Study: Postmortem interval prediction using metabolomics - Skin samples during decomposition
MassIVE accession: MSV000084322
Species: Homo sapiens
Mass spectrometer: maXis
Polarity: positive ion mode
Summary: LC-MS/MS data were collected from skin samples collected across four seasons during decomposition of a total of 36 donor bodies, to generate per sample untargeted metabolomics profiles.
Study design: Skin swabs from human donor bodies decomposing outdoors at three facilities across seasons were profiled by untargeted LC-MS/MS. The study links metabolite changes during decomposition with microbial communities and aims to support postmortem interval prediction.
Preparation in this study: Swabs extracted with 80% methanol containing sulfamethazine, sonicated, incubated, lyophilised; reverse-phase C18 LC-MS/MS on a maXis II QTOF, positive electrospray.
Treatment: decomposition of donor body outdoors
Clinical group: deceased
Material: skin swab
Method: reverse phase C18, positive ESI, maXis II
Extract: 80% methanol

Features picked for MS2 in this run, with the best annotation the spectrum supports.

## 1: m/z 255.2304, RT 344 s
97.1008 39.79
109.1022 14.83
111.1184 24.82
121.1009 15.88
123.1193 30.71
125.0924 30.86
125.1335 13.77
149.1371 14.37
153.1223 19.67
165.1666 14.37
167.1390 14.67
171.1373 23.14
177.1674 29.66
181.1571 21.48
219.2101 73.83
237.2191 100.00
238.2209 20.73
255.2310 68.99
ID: Composition C16H31O2+; not identified further.
Peaks:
- 255.2310 C16H31O2+ precursor
- 237.2191 C16H29O+
- 219.2101 C16H27+
- 181.1571 C12H21O+
- 171.1373 C10H19O2+
- 125.1335 C9H17+
- 121.1009 C9H13+
- 111.1184 C8H15+
- 109.1022 C8H13+
- 97.1008 C7H13+

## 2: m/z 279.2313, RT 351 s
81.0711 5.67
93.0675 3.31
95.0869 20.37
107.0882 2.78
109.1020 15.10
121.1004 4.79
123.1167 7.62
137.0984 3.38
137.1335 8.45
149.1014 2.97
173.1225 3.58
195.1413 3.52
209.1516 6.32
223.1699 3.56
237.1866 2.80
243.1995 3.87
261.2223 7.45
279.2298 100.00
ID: Composition C18H31O2+; not identified further.
Peaks:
- 279.2298 C18H31O2+ precursor
- 261.2223 C18H29O+
- 237.1866 C15H25O2+
- 223.1699 C14H23O2+
- 209.1516 C13H21O2+
- 137.1335 C10H17+
- 123.1167 C9H15+
- 121.1004 C9H13+
- 109.1020 C8H13+
- 95.0869 C7H11+
- 81.0711 C6H9+

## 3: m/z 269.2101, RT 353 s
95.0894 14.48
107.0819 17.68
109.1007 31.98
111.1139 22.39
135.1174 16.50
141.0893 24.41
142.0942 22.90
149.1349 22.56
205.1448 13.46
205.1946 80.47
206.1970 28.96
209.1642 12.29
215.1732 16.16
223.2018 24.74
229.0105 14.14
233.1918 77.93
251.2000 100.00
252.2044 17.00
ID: Composition C16H29O3+; not identified further.
Ranked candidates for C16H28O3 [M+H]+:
- 2-hydroxy-2,2-bis(3-methylcyclohexyl)acetic acid, CC1CCCC(C(O)(C(=O)O)C2CCCC(C)C2)C1 0.09
- 2-hydroxy-2,2-bis(4-methylcyclohexyl)acetic acid, CC1CCC(C(O)(C(=O)O)C2CCC(C)CC2)CC1 0.03
- not listed 0.88
Peaks:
- 251.2000 C16H27O2+
- 233.1918 C16H25O+
- 205.1946 C15H25+
- 141.0893 C8H13O2+
- 135.1174 C10H15+
- 109.1007 C8H13+

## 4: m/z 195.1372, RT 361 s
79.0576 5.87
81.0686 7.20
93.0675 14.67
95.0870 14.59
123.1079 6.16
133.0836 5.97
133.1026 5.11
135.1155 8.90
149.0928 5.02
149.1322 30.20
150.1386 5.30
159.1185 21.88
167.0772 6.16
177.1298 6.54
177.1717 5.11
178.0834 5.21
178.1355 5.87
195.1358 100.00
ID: Composition C12H19O2+; not identified further.
Peaks:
- 195.1358 C12H19O2+ precursor
- 159.1185 C12H15+
- 149.1322 C11H17+
- 135.1155 C10H15+
- 133.1026 C10H13+
- 95.0870 C7H11+
- 81.0686 C6H9+

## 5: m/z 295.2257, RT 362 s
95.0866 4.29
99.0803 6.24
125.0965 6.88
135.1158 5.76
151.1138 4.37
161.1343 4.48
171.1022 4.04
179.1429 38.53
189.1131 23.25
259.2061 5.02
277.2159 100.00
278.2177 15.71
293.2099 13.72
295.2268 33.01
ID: Composition C18H31O3+; not identified further.
Peaks:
- 295.2268 C18H31O3+ precursor
- 277.2159 C18H29O2+
- 259.2061 C18H27O+
- 179.1429 C12H19O+
- 171.1022 C9H15O3+
- 161.1343 C12H17+
- 135.1158 C10H15+
- 125.0965 C8H13O+
- 99.0803 C6H11O+
- 95.0866 C7H11+

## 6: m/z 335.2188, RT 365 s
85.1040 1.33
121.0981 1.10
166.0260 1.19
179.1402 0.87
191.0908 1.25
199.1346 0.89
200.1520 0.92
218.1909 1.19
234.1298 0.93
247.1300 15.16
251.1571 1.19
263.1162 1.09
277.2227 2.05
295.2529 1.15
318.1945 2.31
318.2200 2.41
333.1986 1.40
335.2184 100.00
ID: Composition C18H32NaO4+; not identified further. This ion alone may not settle the call.
Peaks:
- 335.2184 C18H32NaO4+ precursor
- 247.1300 C13H20NaO3+
- 199.1346 C11H19O3+
- 179.1402 C10H20NaO+

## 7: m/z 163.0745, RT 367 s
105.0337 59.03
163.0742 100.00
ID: Composition C10H11O2+; not identified further. Possibly formed in the source.
Peaks:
- 163.0742 C10H11O2+ precursor
- 105.0337 C7H5O+

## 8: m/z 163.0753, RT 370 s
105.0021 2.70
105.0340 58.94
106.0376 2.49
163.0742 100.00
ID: Composition C10H11O2+; not identified further. Possibly formed in the source.
Peaks:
- 163.0742 C10H11O2+ precursor
- 105.0340 C7H5O+

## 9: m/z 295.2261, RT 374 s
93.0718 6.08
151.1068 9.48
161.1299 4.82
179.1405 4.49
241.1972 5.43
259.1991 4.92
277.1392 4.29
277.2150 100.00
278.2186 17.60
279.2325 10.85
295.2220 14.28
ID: Likely formula C18H30O3 ([M+H]+, ion C18H31O3+).
Peaks:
- 277.2150 C18H29O2+
- 241.1972 C18H25+

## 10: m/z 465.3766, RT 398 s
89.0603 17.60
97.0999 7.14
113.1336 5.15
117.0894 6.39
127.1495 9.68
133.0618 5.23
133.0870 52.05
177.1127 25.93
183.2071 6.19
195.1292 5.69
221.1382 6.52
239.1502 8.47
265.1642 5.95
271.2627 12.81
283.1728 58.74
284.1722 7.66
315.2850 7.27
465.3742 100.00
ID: Likely formula C25H52O7 ([M+H]+, ion C25H53O7+).
Ranked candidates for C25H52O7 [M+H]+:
- CCCCCCCCCCCCCOCCOCCOCCOCCOCCOCCO 0.34
- CC(C)CCCCCCCCCCOCCOCCOCCOCCOCCOCCO 0.13
- not listed 0.53
Peaks:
- 465.3742 C25H53O7+ precursor
- 283.1728 C12H27O7+
- 271.2627 C17H35O2+
- 265.1642 C12H25O6+
- 239.1502 C10H23O6+
- 127.1495 C9H19+
- 117.0894 C6H13O2+
- 113.1336 C8H17+
- 97.0999 C7H13+

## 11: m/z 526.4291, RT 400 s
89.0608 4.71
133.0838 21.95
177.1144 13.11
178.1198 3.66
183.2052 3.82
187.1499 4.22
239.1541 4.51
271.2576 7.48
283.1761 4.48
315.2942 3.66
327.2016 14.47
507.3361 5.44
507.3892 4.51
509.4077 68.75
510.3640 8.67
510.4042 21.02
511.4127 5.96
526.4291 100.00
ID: Composition C27H60NO8+; not identified further.
Peaks:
- 526.4291 C27H60NO8+ precursor
- 510.4042 C26H56NO8+
- 509.4077 C27H57O8+
- 327.2016 C14H31O8+
- 283.1761 C12H27O7+
- 187.1499 C14H19+

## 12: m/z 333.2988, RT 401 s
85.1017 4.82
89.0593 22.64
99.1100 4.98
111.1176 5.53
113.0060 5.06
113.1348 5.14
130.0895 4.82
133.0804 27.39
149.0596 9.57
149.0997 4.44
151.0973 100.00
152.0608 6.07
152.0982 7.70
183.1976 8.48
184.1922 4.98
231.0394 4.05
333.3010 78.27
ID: Likely formula C19H40O4 ([M+H]+, ion C19H41O4+). Likely class: Organooxygen compounds.
Ranked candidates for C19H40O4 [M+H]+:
- 2-[2-(2-tridecoxyethoxy)ethoxy]ethanol, CCCCCCCCCCCCCOCCOCCOCCO 0.51
- 2-[2-[2-(11-methyldodecoxy)ethoxy]ethoxy]ethanol, CC(C)CCCCCCCCCCOCCOCCOCCO 0.05
- not listed 0.44
Peaks:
- 333.3010 C19H41O4+ precursor
- 151.0973 C6H15O4+
- 111.1176 C8H15+
- 85.1017 C6H13+

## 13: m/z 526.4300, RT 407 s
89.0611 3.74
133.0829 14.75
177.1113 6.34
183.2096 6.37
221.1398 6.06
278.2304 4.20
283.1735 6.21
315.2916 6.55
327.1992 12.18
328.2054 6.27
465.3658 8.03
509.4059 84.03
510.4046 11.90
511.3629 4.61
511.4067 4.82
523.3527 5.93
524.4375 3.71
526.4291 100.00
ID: Likely formula C27H56O8 ([M+NH4]+, ion C27H60NO8+).
Ranked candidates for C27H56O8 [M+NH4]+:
- CC(C)CCCCCCCCCCOCCOCCOCCOCCOCCOCCOCCO 0.15
- CCCCCCCCCCCCCOCCOCCOCCOCCOCCOCCOCCO 0.13
- not listed 0.72
Peaks:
- 526.4291 C27H60NO8+ precursor
- 510.4046 C26H56NO8+
- 509.4059 C27H57O8+
- 327.1992 C14H31O8+
- 283.1735 C12H27O7+
- 278.2304 C14H32NO4+
- 183.2096 C13H27+

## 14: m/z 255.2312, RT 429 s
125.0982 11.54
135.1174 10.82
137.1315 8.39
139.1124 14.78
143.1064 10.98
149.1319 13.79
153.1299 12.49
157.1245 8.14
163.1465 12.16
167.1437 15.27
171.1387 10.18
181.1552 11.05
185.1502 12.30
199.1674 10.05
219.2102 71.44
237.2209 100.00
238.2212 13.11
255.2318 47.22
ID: Composition C16H31O2+; not identified further.
Peaks:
- 255.2318 C16H31O2+ precursor
- 237.2209 C16H29O+
- 219.2102 C16H27+
- 199.1674 C12H23O2+
- 171.1387 C10H19O2+
- 167.1437 C11H19O+
- 143.1064 C8H15O2+
- 139.1124 C9H15O+
- 137.1315 C10H17+
- 135.1174 C10H15+

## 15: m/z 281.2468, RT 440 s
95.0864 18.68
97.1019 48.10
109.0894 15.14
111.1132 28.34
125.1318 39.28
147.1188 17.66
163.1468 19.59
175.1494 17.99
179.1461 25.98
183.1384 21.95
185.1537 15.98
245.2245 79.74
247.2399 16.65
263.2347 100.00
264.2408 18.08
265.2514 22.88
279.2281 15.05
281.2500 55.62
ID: Composition C18H33O2+; not identified further.
Peaks:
- 281.2500 C18H33O2+ precursor
- 263.2347 C18H31O+
- 245.2245 C18H29+
- 185.1537 C11H21O2+
- 183.1384 C11H19O2+
- 163.1468 C12H19+
- 125.1318 C9H17+
- 97.1019 C7H13+
- 95.0864 C7H11+

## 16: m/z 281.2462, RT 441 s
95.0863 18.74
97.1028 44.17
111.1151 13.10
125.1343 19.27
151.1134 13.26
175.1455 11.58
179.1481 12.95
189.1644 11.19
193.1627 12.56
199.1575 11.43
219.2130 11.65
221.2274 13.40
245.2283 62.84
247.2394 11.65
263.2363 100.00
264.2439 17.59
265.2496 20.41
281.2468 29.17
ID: Composition C18H33O2+; not identified further.
Peaks:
- 281.2468 C18H33O2+ precursor
- 263.2363 C18H31O+
- 245.2283 C18H29+
- 221.2274 C16H29+
- 219.2130 C16H27+
- 151.1134 C10H15O+
- 125.1343 C9H17+
- 111.1151 C8H15+
- 97.1028 C7H13+
- 95.0863 C7H11+

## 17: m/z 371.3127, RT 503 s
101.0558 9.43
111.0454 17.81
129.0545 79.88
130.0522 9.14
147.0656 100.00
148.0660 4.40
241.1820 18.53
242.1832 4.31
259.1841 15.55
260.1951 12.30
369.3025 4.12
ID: Composition C22H43O4+; not identified further.
Ranked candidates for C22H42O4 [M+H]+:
- Di(2-ethylhexyl) adipate, CCCCC(CC)COC(=O)CCCCC(=O)OCC(CC)CCCC 0.19
- Dioctyl adipate, CCCCCCCCOC(=O)CCCCC(=O)OCCCCCCCC 0.05
- not listed 0.76
Peaks:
- 241.1820 C14H25O3+
- 147.0656 C6H11O4+
- 129.0545 C6H9O3+
- 111.0454 C6H7O2+

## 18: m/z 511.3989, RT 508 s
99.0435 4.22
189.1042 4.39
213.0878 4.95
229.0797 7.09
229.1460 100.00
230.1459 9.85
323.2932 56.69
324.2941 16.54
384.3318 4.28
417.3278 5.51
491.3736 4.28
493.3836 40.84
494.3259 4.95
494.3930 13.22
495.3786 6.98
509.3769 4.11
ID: Likely formula C30H54O6 ([M+H]+, ion C30H55O6+).
Ranked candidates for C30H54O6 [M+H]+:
- CCCCCCCCC=CCCCCCCCC(=O)OCC(C)OC(=O)CCCCCCCC(=O)O (in silico) 0.05
- CCCCCCCCC=CCCCCCCCC(=O)OCCCOC(=O)CCCCCCCC(=O)O (in silico) 0.05
- CCCCCCCCC=CCCCCCCCC(=O)OC(C)COC(=O)CCCCCCCC(=O)O (in silico) 0.04
- not listed 0.86
Peaks:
- 493.3836 C30H53O5+
- 323.2932 C21H39O2+
- 229.1460 C12H21O4+
- 99.0435 C5H7O2+
